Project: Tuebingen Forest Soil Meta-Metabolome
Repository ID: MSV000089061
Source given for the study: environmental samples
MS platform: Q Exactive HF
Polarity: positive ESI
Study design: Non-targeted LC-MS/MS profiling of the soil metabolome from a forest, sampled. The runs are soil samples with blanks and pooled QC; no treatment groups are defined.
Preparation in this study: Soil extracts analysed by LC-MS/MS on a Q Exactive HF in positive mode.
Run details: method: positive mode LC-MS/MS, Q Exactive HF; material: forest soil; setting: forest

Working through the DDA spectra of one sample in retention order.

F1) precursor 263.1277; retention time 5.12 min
81.0704 7 C6H9+
93.0703 8 C7H9+
95.0860 9 C7H11+
105.0702 6 C8H9+
107.0858 9 C8H11+
119.0857 8 C9H11+
133.1011 6
147.0440 7 C9H7O2+
159.1171 7
161.0597 60 C10H9O2+
162.0633 7
173.1323 7
175.1119 7 C12H15O+
189.1272 7 C13H17O+
199.1121 6 C14H15O+
217.1222 14 C14H17O2+
219.1379 7 C14H19O2+
263.1277 100 precursor
What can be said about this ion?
Composition C15H19O4+; not identified further. Estimated probability 1.00.

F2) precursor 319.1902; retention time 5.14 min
81.0704 44 C6H9+
93.0703 43 C7H9+
95.0859 62 C7H11+
105.0702 37 C8H9+
107.0858 88 C8H11+
109.1014 50 C8H13+
119.0856 44 C9H11+
121.1013 55
133.1011 38
135.0804 40 C9H11O+
145.1010 38
147.1167 38
159.1167 47
167.1065 59 C10H15O2+
173.1324 38
189.1272 36 C13H17O+
273.1841 47
319.1891 100 precursor
What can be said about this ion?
Composition C19H27O4+; not identified further. Estimated probability 1.00.

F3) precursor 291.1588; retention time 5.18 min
81.0704 67 C6H9+
93.0702 49 C7H9+
95.0859 77 C7H11+
107.0858 62 C8H11+
109.0651 100 C7H9O+
109.1014 87 C8H13+
119.0857 46 C9H11+
121.1013 93
123.0442 46
123.0806 47 C8H11O+
137.0960 68 C9H13O+
147.1167 57
149.0960 61
159.1167 66
217.1585 43 C15H21O+
227.1430 66 C16H19O+
245.1535 96 C16H21O2+
291.1578 75 precursor
What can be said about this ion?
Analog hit: 7alpha-Hydroxydehydrocostus lactone | C=C1CCC2(O)C(=C)C(=O)OC2C2C(=C)CCC12 | [M+H]+ | delta +44.0262 | +C2H4O. That gives C17H22O4 ([M+H]+). The scaffold is a hypothesis.

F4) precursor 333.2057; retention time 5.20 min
93.0703 28 C7H9+
95.0859 37 C7H11+
107.0858 64 C8H11+
109.1014 35 C8H13+
119.0857 29 C9H11+
121.1013 46
133.1012 36
135.1169 30
145.1012 34
149.0961 59
159.1168 47
185.1325 30 C14H17+
241.1945 37 C18H25+
251.1790 30 C19H23+
269.1894 77 C19H25O+
287.1995 59
315.1951 100 C20H27O3+
333.2051 77 precursor
Annotation?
Composition C20H29O4+; not identified further. Estimated probability 1.00.

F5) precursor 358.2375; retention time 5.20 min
95.0859 17 C7H11+
107.0858 20 C8H11+
109.1014 40 C8H13+
121.1013 21
131.0855 86
133.1012 33
137.0596 33
145.1011 28
147.1168 28
157.1011 21
171.1167 75
173.1326 20
183.1166 18 C14H15+
197.1323 20 C15H17+
253.1947 71 C19H25+
299.2001 100 C20H27O2+
300.2033 23
358.2379 37 precursor
Which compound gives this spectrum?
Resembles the [M+CH3CN+H]+ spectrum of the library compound (C=CC1(C)C=C2C(O)CC3C(C)(C(=O)O)CCCC3(C)C2CC1, m/z 360.2533); the precursor differs by -H2. So [M+CH3CN+H]+ of C20H28O3. Treat the relationship as a lead only.

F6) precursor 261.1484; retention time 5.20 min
81.0704 13 C6H9+
93.0703 14 C7H9+
95.0859 13 C7H11+
105.0702 17 C8H9+
107.0494 15 C7H7O+
107.0858 17 C8H11+
119.0857 18 C9H11+
143.0856 12 C11H11+
145.1012 13
159.0803 18 C11H11O+
159.1167 13
173.1324 12
197.1323 50 C15H17+
199.1479 14 C15H19+
215.1429 42 C15H19O+
217.1585 20 C15H21O+
243.1009 15
261.1476 100 precursor
What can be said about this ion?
Likely formula C16H20O3 ([M+H]+, ion C16H21O3+). Estimated probability 0.79.

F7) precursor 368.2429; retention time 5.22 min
74.0970 100
81.0705 14 C6H9+
95.0860 18 C7H11+
107.0859 18 C8H11+
109.1015 12 C8H13+
119.0856 13 C9H11+
121.1014 13
145.1012 14
147.1169 16
149.0964 12
151.0390 13 C8H7O3+
159.1169 14
163.1118 13 C11H15O+
167.1067 14 C10H15O2+
259.2069 15
269.1892 25
287.1996 44
353.1743 15
Which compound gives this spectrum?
Composition C20H34NO5+; not identified further. Estimated probability 1.00.

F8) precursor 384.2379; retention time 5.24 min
57.0706 10 C4H9+
74.0970 100
81.0705 12 C6H9+
93.0703 12 C7H9+
95.0860 16 C7H11+
107.0858 20 C8H11+
109.1016 10 C8H13+
119.0858 12 C9H11+
121.1015 14
133.1012 13
135.0807 10 C9H11O+
151.0391 13 C8H7O3+
167.1067 18 C10H15O2+
189.0549 18 C11H9O3+
225.1638 13 C17H21+
285.1849 17 C19H25O2+
303.1954 26 C19H27O3+
331.1903 10 C20H27O4+
What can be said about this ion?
Composition C20H34NO6+; not identified further. Estimated probability 1.00.

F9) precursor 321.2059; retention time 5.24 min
71.0497 32 C4H7O+
74.0970 26
81.0704 26 C6H9+
95.0859 30 C7H11+
99.0808 24 C6H11O+
107.0858 33 C8H11+
119.0857 23 C9H11+
121.1013 41
123.0806 27 C8H11O+
127.0754 28 C7H11O2+
145.1011 38
147.1167 39
149.0960 39
159.1168 29
171.1167 30
173.1326 32
257.1895 100 C18H25O+
275.2001 28 C18H27O2+
What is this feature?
Composition C19H29O4+; not identified further. Estimated probability 0.99.

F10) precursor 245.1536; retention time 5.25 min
95.0859 22 C7H11+
105.0702 24 C8H9+
119.0857 24 C9H11+
123.0806 21 C8H11O+
131.0857 27
135.0805 26 C9H11O+
143.0856 27 C11H11+
145.1012 38
157.1013 25
159.1168 28
173.0961 71 C12H13O+
173.1322 19
185.1325 34 C14H17+
187.1480 22 C14H19+
199.1479 30 C15H19+
201.1276 21 C14H17O+
227.1428 26 C16H19O+
245.1535 100 precursor
Which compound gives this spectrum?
Composition C16H21O2+; not identified further. Estimated probability 1.00.

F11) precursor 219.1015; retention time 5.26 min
105.0702 24 C8H9+
107.0858 21 C8H11+
119.0857 30 C9H11+
129.0699 26 C10H9+
131.0856 47
133.1011 23
141.0698 28 C11H9+
157.0647 22 C11H9O+
159.0804 36 C11H11O+
159.1167 29
161.1322 20
173.1324 32
174.0674 57 C11H10O2+•
175.0750 23 C11H11O2+
175.1481 28
189.0908 100 C12H13O2+
201.0910 45 C13H13O2+
219.1010 88 precursor
Annotation?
Composition C13H15O3+; not identified further. Estimated probability 1.00.

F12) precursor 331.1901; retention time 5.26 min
81.0704 33 C6H9+
95.0859 42 C7H11+
107.0858 52 C8H11+
109.1015 35 C8H13+
119.0857 36 C9H11+
145.1012 35
159.1168 37
163.0754 59 C10H11O2+
203.1066 34 C13H15O2+
241.1586 45 C17H21O+
267.1740 33 C19H23O+
269.1896 87 C19H25O+
285.1848 51 C19H25O2+
287.1638 36 C18H23O3+
287.2003 50 C19H27O2+
313.1795 38 C20H25O3+
315.1954 51
331.1902 100 precursor
What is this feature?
Composition C20H27O4+; not identified further. Estimated probability 1.00.

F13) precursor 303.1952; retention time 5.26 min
81.0704 61 C6H9+
93.0703 44 C7H9+
95.0859 65 C7H11+
105.0701 47 C8H9+
107.0858 67 C8H11+
109.1014 51 C8H13+
119.0856 53 C9H11+
121.1013 70
133.1011 47
145.1011 45
147.1167 44
149.0961 57
159.1167 52
171.1166 42
173.1323 56
259.1690 44 C17H23O2+
285.1847 54 C19H25O2+
303.1951 100 precursor
Identity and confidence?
Composition C19H27O3+; not identified further. Estimated probability 1.00.

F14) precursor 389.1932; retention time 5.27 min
57.0705 8 C4H9+
58.0657 6
74.0969 77
95.0858 7 C7H11+
107.0857 7 C8H11+
109.1013 6 C8H13+
121.1013 7
145.1009 5
149.0958 6
163.0749 6 C10H11O2+
177.0544 100 C10H9O3+
178.0578 9
191.0701 10 C11H11O3+
231.1377 10 C15H19O2+
273.1482 12 C17H21O3+
315.1951 6 C20H27O3+
371.1826 17 C20H28NaO5+
389.1935 90 precursor
What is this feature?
Likely formula C20H30O6 ([M+Na]+, ion C20H30NaO6+). Estimated probability 0.95.

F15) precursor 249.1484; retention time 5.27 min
81.0704 66 C6H9+
93.0703 58 C7H9+
95.0859 77 C7H11+
105.0700 64 C8H9+
107.0858 64 C8H11+
109.0650 100 C7H9O+
119.0856 73 C9H11+
121.1012 49
131.0856 45
133.1011 54
145.1010 53
159.1167 68
161.1323 62 C12H17+
203.1427 89 C14H19O+
231.1373 51 C15H19O2+
233.1537 42
236.0675 77
249.1481 95 precursor
What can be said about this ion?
Likely formula C15H20O3 ([M+H]+, ion C15H21O3+). Estimated probability 0.90.

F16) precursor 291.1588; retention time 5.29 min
81.0704 21 C6H9+
93.0702 21 C7H9+
95.0859 27 C7H11+
105.0337 59 C7H5O+
107.0857 27 C8H11+
109.1014 21 C8H13+
119.0857 21 C9H11+
121.1012 49
123.0441 100 C7H7O2+
145.1011 20
159.1167 26
201.1634 22 C15H21+
205.1584 36 C14H21O+
227.1430 18 C16H19O+
229.1585 20 C16H21O+
245.1534 22 C16H21O2+
247.1689 36 C16H23O2+
291.1587 82 precursor
What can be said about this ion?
Composition C17H23O4+; not identified further. Estimated probability 0.96.

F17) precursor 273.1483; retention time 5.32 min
81.0703 18 C6H9+
95.0858 19 C7H11+
107.0858 15 C8H11+
109.1013 12 C8H13+
121.0648 15 C8H9O+
133.0647 34 C9H9O+
145.1010 13
147.0803 25
159.0803 13 C11H11O+
171.0803 36 C12H11O+
171.1164 13
173.0961 14 C12H13O+
187.1115 12 C13H15O+
211.1478 21 C16H19+
227.1426 100 C16H19O+
228.1461 19
229.1581 23 C16H21O+
273.1481 28 precursor
What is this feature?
Composition C17H21O3+; not identified further. Estimated probability 1.00.

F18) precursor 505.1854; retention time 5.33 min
57.0705 4
74.0970 34
81.0705 3
95.0858 4
107.0495 6 C7H7O+
107.0859 4
119.0855 3
121.1015 4
133.1012 3
137.0597 100 C8H9O2+
138.0632 8
147.0440 16 C9H7O2+
151.0390 9 C8H7O3+
152.0706 7
163.0752 3
175.0751 6 C11H11O2+
189.0905 4
194.0811 4
Which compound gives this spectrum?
Composition C29H29O8+; not identified further. This ion alone may not settle the call. Estimated probability 0.91.

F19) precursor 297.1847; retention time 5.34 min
57.0342 31 C3H5O+
81.0704 23 C6H9+
95.0859 15 C7H11+
99.0808 58 C6H11O+
107.0858 15 C8H11+
145.1011 17
183.1169 14 C14H15+
195.1167 16 C15H15+
197.0964 14 C14H13O+
199.1116 27 C14H15O+
211.1117 100 C15H15O+
212.1154 19
237.1272 24 C17H17O+
253.1587 14 C18H21O+
253.1949 15 C19H25+
279.1743 22 C20H23O+
284.0675 24
297.1850 48 precursor
What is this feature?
Composition C20H25O2+; not identified further. Estimated probability 1.00.

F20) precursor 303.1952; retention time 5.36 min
71.0497 56 C4H7O+
81.0704 57 C6H9+
93.0703 45 C7H9+
95.0859 68 C7H11+
105.0701 43 C8H9+
107.0858 76 C8H11+
109.1014 88 C8H13+
119.0857 47 C9H11+
121.1013 56
135.0805 52 C9H11O+
145.1011 49
149.0961 42
159.1169 44
171.1167 54
217.1223 43 C14H17O2+
257.1898 59 C18H25O+
259.1692 44 C17H23O2+
303.1953 100 precursor
Identity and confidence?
Composition C19H27O3+; not identified further. Estimated probability 1.00.

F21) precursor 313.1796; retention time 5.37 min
81.0704 21 C6H9+
95.0859 30 C7H11+
107.0857 24 C8H11+
119.0857 19 C9H11+
145.0648 25 C10H9O+
147.0804 27
157.1013 19
159.0803 41 C11H11O+
185.0959 100 C13H13O+
187.1119 20 C13H15O+
197.0962 21 C14H13O+
197.1319 20 C15H17+
211.1116 32 C15H15O+
253.1951 24
267.1742 34 C19H23O+
269.1536 30 C18H21O2+
269.1898 51 C19H25O+
313.1799 64 precursor
What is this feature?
Composition C20H25O3+; not identified further. Estimated probability 1.00.

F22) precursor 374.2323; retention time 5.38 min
74.0970 100 C4H12N+
81.0704 26 C6H9+
95.0860 35 C7H11+
107.0858 38 C8H11+
109.1015 24 C8H13+
119.0857 24 C9H11+
121.1013 24
131.0856 25
133.1013 25
147.0805 28
157.1011 27
163.0753 39 C10H11O2+
195.1170 45 C15H15+
251.1792 81 C19H23+
269.1892 33
315.1949 50 C20H27O3+
331.1526 36
374.2343 34 precursor
What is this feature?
Composition C22H32NO4+; not identified further. Estimated probability 0.91.

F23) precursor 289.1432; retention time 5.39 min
81.0704 8 C6H9+
95.0859 11 C7H11+
97.0651 10 C6H9O+
105.0701 8 C8H9+
107.0858 18 C8H11+
119.0856 8 C9H11+
123.0441 100 C7H7O2+
145.1011 8
147.1167 8
159.1167 12
187.0752 16 C12H11O2+
199.1480 9 C15H19+
225.1274 15 C16H17O+
227.1428 21 C16H19O+
243.1376 29 C16H19O2+
245.1534 49 C16H21O2+
273.1485 9
289.1427 13 precursor
Annotation?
Likely formula C17H20O4 ([M+H]+, ion C17H21O4+). Estimated probability 0.82.

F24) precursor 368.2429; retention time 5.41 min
74.0970 100
81.0705 15 C6H9+
93.0703 36 C7H9+
95.0859 17 C7H11+
107.0858 17 C8H11+
121.1013 17
133.1012 12
145.1011 16
159.1167 12
167.1066 18 C10H15O2+
201.1637 83 C15H21+
202.1670 14
229.1584 14
247.1692 79 C16H23O2+
248.1723 15
269.1889 16
287.2010 22 C19H27O2+
333.2069 18 C20H29O4+
What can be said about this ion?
Composition C20H34NO5+; not identified further. Estimated probability 0.99.

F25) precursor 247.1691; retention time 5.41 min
81.0704 31 C6H9+
93.0702 53 C7H9+
95.0859 38 C7H11+
105.0701 30 C8H9+
107.0857 29 C8H11+
109.1014 22 C8H13+
119.0856 30 C9H11+
121.1012 44
123.0441 20 C7H7O2+
123.0805 39 C8H11O+
133.1011 24
145.1011 45
159.1167 31
173.1324 20
185.1323 33 C14H17+
201.1635 100 C15H21+
203.1430 34 C14H19O+
247.1689 39 precursor
What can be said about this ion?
Composition C16H23O2+; not identified further. Estimated probability 1.00.

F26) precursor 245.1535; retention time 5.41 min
93.0703 10 C7H9+
95.0495 6 C6H7O+
105.0702 6 C8H9+
107.0858 15 C8H11+
123.0442 100 C7H7O2+
124.0475 9
143.0855 7 C11H11+
145.1012 12
147.1168 7
157.1012 7
159.1168 19
175.1118 7 C12H15O+
185.1324 14 C14H17+
187.1118 9 C13H15O+
199.1480 10 C15H19+
201.1636 19 C15H21+
227.1428 7 C16H19O+
245.1535 24 precursor
Identity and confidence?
Composition C16H21O2+; not identified further. Estimated probability 0.99.

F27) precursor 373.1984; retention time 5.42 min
74.0970 33
81.0704 10 C6H9+
95.0860 11 C7H11+
107.0858 13 C8H11+
121.1013 8
133.1012 11
137.0597 11 C8H9O2+
147.0804 9
149.0960 8
151.0391 10 C8H7O3+
209.1327 27
251.1792 34 C19H23+
253.1945 10 C19H25+
269.1893 9 C19H25O+
297.1844 14 C20H25O2+
315.1956 10 C20H27O3+
355.1914 10
373.2011 100 precursor
Which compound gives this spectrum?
Likely formula C20H30O5 ([M+Na]+, ion C20H30NaO5+). Likely class: Prenol lipids. Estimated probability 0.94.

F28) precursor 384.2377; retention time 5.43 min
74.0970 100
81.0704 20 C6H9+
93.0703 18 C7H9+
95.0859 25 C7H11+
107.0858 34 C8H11+
119.0856 18 C9H11+
121.1013 27
133.1013 19
137.0597 19 C8H9O2+
149.0960 32
167.1064 29 C10H15O2+
173.0962 20 C12H13O+
225.1271 20
265.1578 18
267.1737 50 C19H23O+
285.1842 16 C19H25O2+
303.1945 23
369.1663 27
Best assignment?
Composition C20H34NO6+; not identified further. Estimated probability 0.98.

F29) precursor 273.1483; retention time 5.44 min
81.0704 25 C6H9+
95.0859 27 C7H11+
105.0701 27 C8H9+
107.0494 23 C7H7O+
107.0858 29 C8H11+
119.0856 27 C9H11+
123.0441 90 C7H7O2+
133.1011 26
145.1011 32
147.0804 30
159.1167 23
171.0805 26 C12H11O+
171.1167 24
211.1480 26 C16H19+
227.1428 93 C16H19O+
229.1586 59 C16H21O+
245.1534 22 C16H21O2+
273.1481 100 precursor
Best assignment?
Composition C17H21O3+; not identified further. Estimated probability 0.99.
